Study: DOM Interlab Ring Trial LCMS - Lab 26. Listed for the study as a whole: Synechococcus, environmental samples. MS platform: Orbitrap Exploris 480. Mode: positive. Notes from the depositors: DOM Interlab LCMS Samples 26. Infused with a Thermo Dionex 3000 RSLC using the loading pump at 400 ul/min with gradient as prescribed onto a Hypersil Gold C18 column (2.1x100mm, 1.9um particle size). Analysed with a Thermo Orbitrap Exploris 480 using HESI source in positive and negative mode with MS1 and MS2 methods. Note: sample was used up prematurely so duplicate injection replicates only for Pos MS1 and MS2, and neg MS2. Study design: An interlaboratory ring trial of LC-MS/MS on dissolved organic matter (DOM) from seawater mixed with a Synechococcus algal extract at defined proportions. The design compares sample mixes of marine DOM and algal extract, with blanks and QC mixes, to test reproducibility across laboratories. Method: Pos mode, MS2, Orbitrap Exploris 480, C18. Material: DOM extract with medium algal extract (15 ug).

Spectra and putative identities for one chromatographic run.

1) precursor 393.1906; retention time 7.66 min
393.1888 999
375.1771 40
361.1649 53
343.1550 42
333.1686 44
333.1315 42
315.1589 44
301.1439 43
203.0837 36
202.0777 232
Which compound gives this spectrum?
Ion formula C21H29O7+; adduct and structure open.
Peaks:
- 393.1888 = C21H29O7+ (precursor)
- 361.1649 = C20H25O6+ (CH4O lost)
- 315.1589 = C19H23O4+ (C2H6O3 lost)
- 301.1439 = C18H21O4+ (C3H8O3 lost)

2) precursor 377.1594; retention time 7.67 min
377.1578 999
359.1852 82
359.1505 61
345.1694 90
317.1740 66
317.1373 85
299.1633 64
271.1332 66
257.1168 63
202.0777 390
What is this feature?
Ion formula probably C20H25O7+. May be an in-source fragment.
Peaks:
- 377.1578 = C20H25O7+ (precursor)
- 299.1633 = C19H23O3+ (CH2O4 lost)
- 271.1332 = C17H19O3+
- 257.1168 = C16H17O3+

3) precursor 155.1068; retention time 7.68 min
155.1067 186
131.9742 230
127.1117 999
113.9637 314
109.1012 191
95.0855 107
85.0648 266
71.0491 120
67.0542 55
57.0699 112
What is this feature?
Ion formula C9H15O2+; adduct and structure open.
Peaks:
- 155.1067 = C9H15O2+ (precursor)
- 127.1117 = C8H15O+ (CO lost)
- 109.1012 = C8H13+ (CH2O2 lost)
- 95.0855 = C7H11+ (C2H4O2 lost)
- 85.0648 = C5H9O+ (C4H6O lost)
- 71.0491 = C4H7O+ (C5H8O lost)
- 67.0542 = C5H7+ (C4H8O2 lost)
- 57.0699 = C4H9+ (C5H6O2 lost)

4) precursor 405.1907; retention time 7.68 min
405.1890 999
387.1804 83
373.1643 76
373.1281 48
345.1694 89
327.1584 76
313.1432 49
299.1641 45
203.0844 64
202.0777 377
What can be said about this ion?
Likely formula C22H28O7 ([M+H]+, ion C22H29O7+).
Peaks:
- 405.1890 = C22H29O7+ (precursor)
- 387.1804 = C22H27O6+ (H2O lost)
- 373.1643 = C21H25O6+ (CH4O lost)
- 345.1694 = C20H25O5+ (C2H4O2 lost)
- 327.1584 = C20H23O4+ (C2H6O3 lost)
- 313.1432 = C19H21O4+ (C3H8O3 lost)
- 299.1641 = C19H23O3+

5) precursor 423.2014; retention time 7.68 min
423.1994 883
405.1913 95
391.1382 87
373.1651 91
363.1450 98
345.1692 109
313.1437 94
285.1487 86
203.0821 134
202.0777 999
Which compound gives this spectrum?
Ion formula C22H31O8+; adduct and structure open.
Peaks:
- 423.1994 = C22H31O8+ (precursor)
- 405.1913 = C22H29O7+ (H2O lost)
- 373.1651 = C21H25O6+ (CH6O2 lost)
- 345.1692 = C20H25O5+ (C2H6O3 lost)
- 313.1437 = C19H21O4+
- 285.1487 = C18H21O3+

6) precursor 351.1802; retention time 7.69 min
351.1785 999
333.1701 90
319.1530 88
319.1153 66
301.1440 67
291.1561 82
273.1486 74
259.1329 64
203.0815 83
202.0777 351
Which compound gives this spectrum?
Ion formula probably C19H27O6+. Another ion of the same compound would help confirm this.
Peaks:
- 351.1785 = C19H27O6+ (precursor)
- 333.1701 = C19H25O5+ (H2O lost)
- 319.1530 = C18H23O5+ (CH4O lost)
- 301.1440 = C18H21O4+ (CH6O2 lost)
- 273.1486 = C17H21O3+ (C2H6O3 lost)
- 259.1329 = C16H19O3+ (C3H8O3 lost)

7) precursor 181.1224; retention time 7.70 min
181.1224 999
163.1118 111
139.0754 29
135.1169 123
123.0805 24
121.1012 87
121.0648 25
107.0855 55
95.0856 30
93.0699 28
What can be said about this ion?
Level 2: Dihydroactinidiolide | C11H16O2 | [M+H]+ | CC1(C)CCCC2(C)OC(=O)C=C12. (Organoheterocyclic compounds / Benzofurans).
Peaks:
- 181.1224 = C11H17O2+ (precursor)
- 163.1118 = C11H15O+ (H2O lost)
- 139.0754 = C8H11O2+ (C3H6 lost)
- 135.1169 = C10H15+ (CH2O2 lost)
- 123.0805 = C8H11O+ (C3H6O lost)
- 121.1012 = C9H13+ (C2H4O2 lost)
- 121.0648 = C8H9O+ (C3H8O lost)
- 107.0855 = C8H11+ (C3H6O2 lost)
- 95.0856 = C7H11+ (C4H6O2 lost)
- 93.0699 = C7H9+ (C4H8O2 lost)

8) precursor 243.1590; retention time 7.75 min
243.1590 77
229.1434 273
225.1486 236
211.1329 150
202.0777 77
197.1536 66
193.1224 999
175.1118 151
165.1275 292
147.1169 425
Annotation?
Ion formula C13H23O4+; adduct and structure open.
Peaks:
- 243.1590 = C13H23O4+ (precursor)
- 229.1434 = C12H21O4+ (CH2 lost)
- 225.1486 = C13H21O3+ (H2O lost)
- 211.1329 = C12H19O3+ (CH4O lost)
- 197.1536 = C12H21O2+ (CH2O2 lost)
- 193.1224 = C12H17O2+ (CH6O2 lost)
- 175.1118 = C12H15O+ (CH8O3 lost)
- 165.1275 = C11H17O+ (C2H6O3 lost)
- 147.1169 = C11H15+ (C2H8O4 lost)

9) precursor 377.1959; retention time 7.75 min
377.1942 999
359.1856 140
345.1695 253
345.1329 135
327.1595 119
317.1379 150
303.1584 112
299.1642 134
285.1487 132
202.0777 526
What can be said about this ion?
Likely formula C21H28O6 ([M+H]+, ion C21H29O6+).
Peaks:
- 377.1942 = C21H29O6+ (precursor)
- 359.1856 = C21H27O5+ (H2O lost)
- 345.1695 = C20H25O5+ (CH4O lost)
- 327.1595 = C20H23O4+ (CH6O2 lost)
- 317.1379 = C18H21O5+ (C3H8O lost)
- 303.1584 = C18H23O4+ (C3H6O2 lost)
- 299.1642 = C19H23O3+ (C2H6O3 lost)
- 285.1487 = C18H21O3+ (C3H8O3 lost)

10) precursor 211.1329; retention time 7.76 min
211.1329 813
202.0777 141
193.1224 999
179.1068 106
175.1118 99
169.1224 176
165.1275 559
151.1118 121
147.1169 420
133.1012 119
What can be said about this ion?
Ion formula C12H19O3+; adduct and structure open.
Peaks:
- 211.1329 = C12H19O3+ (precursor)
- 193.1224 = C12H17O2+ (H2O lost)
- 179.1068 = C11H15O2+ (CH4O lost)
- 175.1118 = C12H15O+ (2 H2O lost)
- 169.1224 = C10H17O2+ (C2H2O lost)
- 165.1275 = C11H17O+ (CH2O2 lost)
- 151.1118 = C10H15O+ (C2H4O2 lost)
- 147.1169 = C11H15+ (CH2O2 + H2O lost)
- 133.1012 = C10H13+ (C2H6O3 lost)

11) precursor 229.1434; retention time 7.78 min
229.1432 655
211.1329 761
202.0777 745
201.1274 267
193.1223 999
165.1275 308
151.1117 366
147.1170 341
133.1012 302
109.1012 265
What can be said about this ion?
Likely formula C12H20O4 ([M+H]+, ion C12H21O4+).
Peaks:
- 229.1432 = C12H21O4+ (precursor)
- 211.1329 = C12H19O3+ (H2O lost)
- 193.1223 = C12H17O2+ (2 H2O lost)
- 165.1275 = C11H17O+ (CH2O2 + H2O lost)
- 151.1117 = C10H15O+ (C2H6O3 lost)
- 147.1170 = C11H15+ (CH6O4 lost)
- 133.1012 = C10H13+ (C2H8O4 lost)
- 109.1012 = C8H13+

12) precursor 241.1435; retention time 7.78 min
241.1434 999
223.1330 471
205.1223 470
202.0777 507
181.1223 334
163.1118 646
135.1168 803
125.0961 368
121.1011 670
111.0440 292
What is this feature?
Ion formula C13H21O4+; adduct and structure open.
Peaks:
- 241.1434 = C13H21O4+ (precursor)
- 223.1330 = C13H19O3+ (H2O lost)
- 205.1223 = C13H17O2+ (2 H2O lost)
- 181.1223 = C11H17O2+ (C2H4O2 lost)
- 163.1118 = C11H15O+ (C2H6O3 lost)
- 135.1168 = C10H15+
- 125.0961 = C8H13O+
- 121.1011 = C9H13+
- 111.0440 = C6H7O2+
